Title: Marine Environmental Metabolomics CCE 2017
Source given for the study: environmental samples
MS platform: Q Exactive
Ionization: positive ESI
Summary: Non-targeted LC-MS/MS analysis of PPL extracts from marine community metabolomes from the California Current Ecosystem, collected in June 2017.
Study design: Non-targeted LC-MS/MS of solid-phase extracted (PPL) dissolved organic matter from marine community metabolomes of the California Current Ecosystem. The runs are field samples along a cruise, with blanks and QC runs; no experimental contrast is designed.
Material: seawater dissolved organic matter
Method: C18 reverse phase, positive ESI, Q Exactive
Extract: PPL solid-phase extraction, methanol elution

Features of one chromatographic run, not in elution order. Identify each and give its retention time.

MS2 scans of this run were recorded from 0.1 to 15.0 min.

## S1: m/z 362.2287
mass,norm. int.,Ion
160.133,100,C8H18NO2+
100.112,44,C6H14N+
261.181,28,C12H25N2O4+
130.086,28,C6H12NO2+
300.191,21,C14H26N3O4+ loss of C2H6O2
243.171,18,C12H23N2O3+
157.097,17,C7H13N2O2+
175.108,16,C7H15N2O3+
203.103,12,C8H15N2O4+
112.076,9,C6H10NO+
344.220,7,C16H30N3O5+ loss of H2O
326.207,6,C16H28N3O4+ loss of 2 H2O
84.045,6,C4H6NO+
125.096,4,C8H13O+
185.092,4,C8H13N2O3+
225.160,4,
183.149,4,
115.087,3,
ID: Likely formula C16H31N3O6 ([M+H]+, ion C16H32N3O6+). Retention time: 244 s.

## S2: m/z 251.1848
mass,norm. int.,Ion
117.091,100,C6H13O2+
219.114,31,
251.182,28,
205.086,17,
205.122,14,
191.107,12,
233.118,12,
187.112,12,
177.092,11,
175.133,11,C9H19O3+ loss of C3H8O2
135.117,9,C10H15+
159.117,8,
215.107,8,
145.101,8,
163.112,8,C11H15O+ loss of CH12O4
107.086,8,C8H11+
206.118,8,
149.060,8,
163.075,7,
99.080,7,C6H11O+
149.096,7,C10H13O+
159.080,7,
135.080,7,C9H11O+
131.086,7,C10H11+
112.076,6,
191.070,4,
187.075,4,
138.092,4,
234.113,4,
147.081,4,
219.063,4,
93.070,4,
173.097,4,
119.086,4,
113.964,4,
99.044,4,
ID: Likely formula C12H26O5 ([M+H]+, ion C12H27O5+). Likely class: Organooxygen compounds. Retention time: 274 s.

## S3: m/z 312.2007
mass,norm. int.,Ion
87.044,100,C4H7O2+
175.097,25,
312.201,11,C13H30NO7+ (precursor)
131.070,10,C6H11O3+
99.044,9,C5H7O2+
263.149,6,C12H23O6+ loss of CH7NO
280.175,4,C12H26NO6+ loss of CH4O
89.060,4,C4H9O2+
294.134,4,
294.098,4,
103.039,4,
235.117,4,
157.086,3,
117.055,3,
103.075,3,
ID: Likely formula C13H26O7 ([M+NH4]+, ion C13H30NO7+). Likely class: Organooxygen compounds. Retention time: 236 s.
Candidates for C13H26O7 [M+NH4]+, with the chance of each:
  COCCOCCOCCOCCOCCOC(C)=O: 0.18
  2-methoxy-1,4,7,10,13,16-hexaoxacyclooctadecane, COC1COCCOCCOCCOCCOCCO1: 0.07
  COCCOCCOCCOCCOCCOCC=O: 0.03
  none of these: 0.72

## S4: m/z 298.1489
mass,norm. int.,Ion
117.055,100,C5H9O3+
103.075,19,C5H11O2+
103.039,16,C4H7O3+
223.118,8,C9H19O6+ loss of C2H5NO2
235.117,5,C10H19O6+ loss of CH5NO2
281.123,5,C11H21O8+ loss of NH3
161.081,5,C7H13O4+
ID: Composition C11H24NO8+; not identified further. Likely class: Carboxylic acids and derivatives. Retention time: 208 s.

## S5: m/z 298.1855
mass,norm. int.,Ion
253.128,100,C10H21O7+ loss of C2H7N
103.039,59,C4H7O3+
207.123,54,C9H19O5+ loss of C3H9NO2
133.086,47,C6H13O3+
89.060,31,C4H9O2+
235.118,30,C10H19O6+ loss of C2H9NO
131.070,25,C6H11O3+
121.086,24,C5H13O3+
186.113,22,C9H16NO3+
280.191,20,
87.044,15,C4H7O2+
126.055,12,
280.119,11,
147.066,11,C6H11O4+
168.102,9,C9H14NO2+
280.156,7,
280.082,6,
103.075,6,C5H11O2+
252.125,5,
164.107,5,C10H14NO+
151.097,4,C6H15O4+
137.096,4,C9H13O+
234.113,4,
262.107,4,
ID: Composition C12H28NO7+; not identified further. Retention time: 148 s.

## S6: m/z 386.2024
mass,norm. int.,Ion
99.044,100,C5H7O2+
117.055,21,C5H9O3+
323.172,16,
161.081,15,C7H13O4+
103.075,10,C5H11O2+
103.039,10,C4H7O3+
205.107,9,C9H17O5+
351.106,8,
305.163,7,
293.160,7,C13H25O7+ loss of C2H7NO3
89.060,6,C4H9O2+
333.134,6,
351.142,6,
341.263,5,
249.133,5,C11H21O6+
87.044,5,C4H7O2+
323.251,4,
305.107,4,
203.091,4,
368.134,4,
369.115,4,
333.097,3,
323.117,3,
ID: Likely formula C15H28O10 ([M+NH4]+, ion C15H32NO10+). Likely class: Carboxylic acids and derivatives. Retention time: 225 s.

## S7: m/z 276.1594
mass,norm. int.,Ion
276.160,100,C16H22NO3+ (precursor)
258.149,3,C16H20NO2+ loss of H2O
230.118,2,C14H16NO2+ loss of C2H6O
216.103,1,C13H14NO2+ loss of C3H8O
232.133,1,C14H18NO2+ loss of C2H4O
258.126,1,C16H18O3+•
258.113,1,
214.160,1,C15H20N+ loss of CH2O3
ID: Composition C16H22NO3+; not identified further. Retention time: 41 s.

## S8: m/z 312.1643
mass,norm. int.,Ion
99.044,100,C5H7O2+
87.044,32,C4H7O2+
117.055,28,C5H9O3+
175.097,8,C8H15O4+
294.135,4,
294.101,4,
161.081,4,
89.060,3,
131.070,3,
ID: Likely formula C12H22O8 ([M+NH4]+, ion C12H26NO8+). Retention time: 232 s.
Candidates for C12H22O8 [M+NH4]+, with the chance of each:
  O=C(O)CCOCCOCCOCCOCCC(=O)O: 0.27
  none of these: 0.73

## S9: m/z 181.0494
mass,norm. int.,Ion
91.054,100,C7H7+ loss of C2H2O4
135.044,94,C8H7O2+ loss of CH2O2
181.050,52,C9H9O4+ (precursor)
107.049,51,C7H7O+ loss of C2H2O3
79.054,51,C6H7+
145.029,47,
163.039,47,C9H7O3+ loss of H2O
125.060,46,C7H9O2+ loss of C2O2
153.055,46,C8H9O3+ loss of CO
97.065,35,
81.070,33,C6H9+ loss of C3O4
95.049,30,C6H7O+ loss of C3H2O3
119.049,18,
111.968,16,
109.065,15,C7H9O+ loss of C2O3
129.979,11,
157.974,8,
137.060,6,C8H9O2+ loss of CO2
117.034,5,C8H5O+ loss of CH2O2 + H2O
139.963,4,
93.070,4,C7H9+ loss of C2O4
ID: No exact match. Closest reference: Cantharidin, CC12C(=O)OC(=O)C1(C)C1CCC2O1 ([M+H]+ 197.0808), shifted by -16.0313 (-CH4). 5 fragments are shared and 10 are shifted. Formula C9H8O4, [M+H]+. The scaffold is a hypothesis. Retention time: 25 s.

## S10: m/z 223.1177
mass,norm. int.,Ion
117.055,100,C5H9O3+
177.091,42,
149.096,18,
205.086,9,
87.044,7,C4H7O2+
131.086,6,
89.060,6,C4H9O2+
159.080,6,
133.101,4,
121.101,4,
163.097,4,
195.101,3,
ID: Likely formula C9H18O6 ([M+H]+, ion C9H19O6+). Retention time: 168 s.

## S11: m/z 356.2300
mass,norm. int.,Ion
117.055,100,C5H9O3+
311.170,48,C13H27O8+ loss of C2H7N
356.225,33,C15H34NO8+ (precursor)
338.124,31,
89.060,27,C4H9O2+
321.133,23,
320.116,19,
321.096,17,
133.086,16,C6H13O3+
161.081,15,C7H13O4+
339.144,15,
278.102,15,
338.160,13,
293.102,13,
275.128,13,
177.113,12,C8H17O4+
310.130,12,
292.120,12,
303.122,11,
339.109,11,
274.111,9,
231.101,9,
296.113,9,
320.152,7,
203.106,7,
161.095,5,
338.196,5,
215.107,4,
247.096,4,
324.109,4,
246.117,4,
201.092,4,
293.135,4,
250.108,4,
257.118,4,
275.094,4,
ID: Likely formula C15H30O8 ([M+NH4]+, ion C15H34NO8+). Retention time: 223 s.

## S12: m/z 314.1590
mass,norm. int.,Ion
95.086,100,C7H11+
314.161,92,C15H24NO6+ (precursor)
221.117,78,C13H17O3+ loss of C2H7NO3
205.122,58,C13H17O2+
267.122,57,C14H19O5+ loss of CH5NO
173.096,48,C12H13O+
233.118,41,C14H17O3+ loss of CH7NO3
215.107,40,C14H15O2+ loss of CH9NO4
251.128,38,C14H19O4+ loss of CH5NO2
296.113,35,
191.107,35,C12H15O2+
145.101,33,C11H13+
239.128,28,C13H19O4+ loss of C2H5NO2
187.112,25,C13H15O+
161.096,25,C11H13O+
109.101,23,C8H13+
203.107,23,C13H15O2+
143.034,20,C6H7O4+
250.106,20,C13H16NO4+ loss of C2H8O2
159.117,20,C12H15+
179.107,19,C11H15O2+
249.112,17,C14H17O4+ loss of CH7NO2
296.150,17,C15H22NO5+ loss of H2O
278.103,16,
97.028,14,C5H5O2+
197.096,14,C14H13O+
145.065,13,C10H9O+
250.144,12,C14H20NO3+ loss of CH2O2 + H2O
251.091,12,C13H15O5+ loss of C2H9NO
133.101,12,C10H13+
99.044,11,C5H7O2+
119.085,11,C9H11+
107.086,11,C8H11+
189.091,11,C12H13O2+
297.096,10,
204.103,10,
ID: Tentative composition C15H24NO6+. Retention time: 186 s.

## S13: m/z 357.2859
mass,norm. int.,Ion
340.260,100,C18H34N3O3+ loss of NH3
322.249,74,C18H32N3O2+ loss of H2O + NH3
209.165,28,C12H21N2O+
227.176,14,C12H23N2O2+
114.091,9,C6H12NO+
96.081,9,C6H10N+
226.191,4,
113.107,4,
293.102,3,
ID: Composition C18H37N4O3+; not identified further. Retention time: 215 s.
Candidates, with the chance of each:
  O=C1CCCCCNC(=O)CCCCCNC(=O)CCCCCN1 as [M+NH4]+: 0.22
  NCCCCCC(=O)NCCCCCC(=O)NCCCCCC(N)=O as [M+H]+ (in silico): 0.05
  none of these: 0.73

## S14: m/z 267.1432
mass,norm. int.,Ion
117.055,100,C5H9O3+
89.060,19,C4H9O2+
133.086,11,C6H13O3+
249.123,8,
221.080,5,
250.106,4,
221.130,4,
175.075,4,
161.081,3,
204.102,3,
222.113,3,
ID: Likely formula C11H22O7 ([M+H]+, ion C11H23O7+). Retention time: 196 s.
Candidates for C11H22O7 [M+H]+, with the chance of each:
  COC(=O)COCCOCCOCCOCCO: 0.22
  none of these: 0.78

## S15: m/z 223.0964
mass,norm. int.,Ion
177.091,100,C11H13O2+ loss of CH2O2
149.096,90,C10H13O+ loss of C2H2O3
195.102,29,C11H15O3+ loss of CO
121.101,26,C9H13+
223.096,25,C12H15O4+ (precursor)
205.086,21,C12H13O3+ loss of H2O
131.086,18,C10H11+ loss of C2H4O4
159.080,14,C11H11O+ loss of CH2O2 + H2O
133.101,14,C10H13+ loss of C2H2O4
123.081,11,C8H11O+
93.070,9,C7H9+
107.085,8,C8H11+
121.065,8,C8H9O+
135.080,8,C9H11O+ loss of C3H4O3
105.070,8,C8H9+
149.060,7,C9H9O2+ loss of C3H6O2
167.107,7,C10H15O2+ loss of C2O2
91.054,6,C7H7+
123.117,5,C9H15+ loss of C3O4
151.112,5,C10H15O+ loss of C2O3
135.044,4,
109.065,4,C7H9O+
139.112,4,
81.070,4,C6H9+
161.096,3,
ID: Level 3: related to the [M+H]+ ion of Cantharidin, CC12C(=O)OC(=O)C1(C)C1CCC2O1, with +C2H2 (+26.0157 Da). 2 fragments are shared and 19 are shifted. So [M+H]+ of C12H14O4. Reads as C2H2 more (two carbons and a double bond). The scaffold is a hypothesis. Retention time: 3 s.

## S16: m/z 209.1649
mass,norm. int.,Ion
96.081,100,C6H10N+
209.165,85,C12H21N2O+ (precursor)
113.107,36,C6H13N2+ loss of C6H8O
191.118,35,
79.054,5,C6H7+
ID: Composition C12H21N2O+; not identified further. Retention time: 137 s.

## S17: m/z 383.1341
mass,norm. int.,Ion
383.134,100,C18H23O9+ (precursor)
319.118,90,C17H19O6+ loss of CH2O2 + H2O
347.114,83,C18H19O7+ loss of 2 H2O
365.122,82,C18H21O8+ loss of H2O
301.106,74,C17H17O5+ loss of CH6O4
273.112,69,C16H17O4+
347.151,55,
245.118,50,C15H17O3+
301.143,50,
337.128,45,C17H21O7+ loss of CH2O2
291.123,44,C16H19O5+ loss of C2H4O4
259.096,44,C15H15O4+
231.102,43,C14H15O3+
329.139,41,
227.107,39,C15H15O2+
215.108,39,C14H15O2+
257.117,39,C16H17O3+
201.091,39,C13H13O2+
229.122,37,C15H17O2+
241.086,36,C15H13O3+
255.101,36,C16H15O3+
259.130,36,
185.096,36,C13H13O+
203.107,35,C13H15O2+
305.102,35,C16H17O6+ loss of C2H6O3
213.091,34,C14H13O2+
365.172,34,
173.097,33,C12H13O+
143.086,33,C11H11+
217.123,33,C14H17O2+
275.127,32,C16H19O4+
287.093,32,
217.087,32,C13H13O3+
329.102,32,C18H17O6+ loss of 3 H2O
277.107,32,C15H17O5+
187.112,31,C13H15O+
ID: Likely formula C18H22O9 ([M+H]+, ion C18H23O9+). Retention time: 243 s.

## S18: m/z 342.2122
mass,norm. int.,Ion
297.154,100,C12H25O8+ loss of C2H7N
103.039,99,C4H7O3+
89.060,70,C4H9O2+
324.109,63,
87.044,49,C4H7O2+
133.086,43,C6H13O3+
278.103,36,
200.140,33,
306.098,31,
131.070,30,C6H11O3+
296.113,29,
324.144,28,
177.113,25,C8H17O4+
325.135,24,
269.160,21,C11H25O7+ loss of C3H7NO
175.097,20,C8H15O4+
307.119,18,
234.113,16,
251.149,16,C11H23O6+ loss of C3H9NO2
306.134,15,
289.107,14,
260.092,14,
235.118,13,
147.065,13,C6H11O4+
324.184,13,
261.112,12,
298.213,12,
123.080,8,C8H11O+
166.086,8,C9H12NO2+
307.080,8,
250.108,8,
163.097,8,C7H15O4+
126.102,7,
191.091,7,
163.075,7,C10H11O2+
191.107,7,
ID: Likely formula C14H28O8 ([M+NH4]+, ion C14H32NO8+). Retention time: 175 s.
